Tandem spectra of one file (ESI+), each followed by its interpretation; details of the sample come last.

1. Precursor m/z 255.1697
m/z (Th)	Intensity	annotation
84.9597	6
176.9384	4
191.1541	3	C12H19N2+ (CH2O2 + H2O lost)
204.9330	4
213.9235	13
219.1490	23	C13H19N2O+ (2 H2O lost)
232.9288	8
237.1594	25	C13H21N2O2+ (H2O lost)
250.9391	7
255.1700	100	C13H23N2O3+ (precursor)
-> Composition C13H23N2O3+; not identified further. Estimated probability 0.97. Observed at 2.1 min.

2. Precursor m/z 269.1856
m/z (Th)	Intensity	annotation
87.0441	41	C4H7O2+ (C10H18N2O lost)
88.0470	2
89.0593	2
101.0595	9	C5H9O2+ (C9H16N2O lost)
191.1540	2	C12H19N2+ (C2H6O3 lost)
209.1648	3	C12H21N2O+ (C2H4O2 lost)
233.1651	23	C14H21N2O+ (2 H2O lost)
251.1497	3
251.1748	25	C14H23N2O2+ (H2O lost)
269.1854	100	C14H25N2O3+ (precursor)
-> Composition C14H25N2O3+; not identified further. Estimated probability 0.94. Observed at 2.4 min.

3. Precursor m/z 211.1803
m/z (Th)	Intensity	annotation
70.0654	40	C4H8N+ (C8H15NO lost)
86.0963	5	C5H12N+ (C7H11NO lost)
95.0602	2	C5H7N2+ (C7H16O lost)
114.0912	4	C6H12NO+ (C6H11N lost)
138.1272	2	C9H16N+ (C3H7NO lost)
149.0593	5
183.1492	7	C10H19N2O+ (C2H4 lost)
193.1698	12	C12H21N2+ (H2O lost)
194.1174	2
211.1802	100	C12H23N2O+ (precursor)
-> Best ion formula, uncertain: C12H23N2O+. Estimated probability 0.87. Observed at 2.5 min.

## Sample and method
Organism: Homo sapiens
Acquired on: Q Exactive
Run details: material: saliva; time: 19:00 h; extract: 80% methanol
Project: SEED - Saliva Dataset
Repository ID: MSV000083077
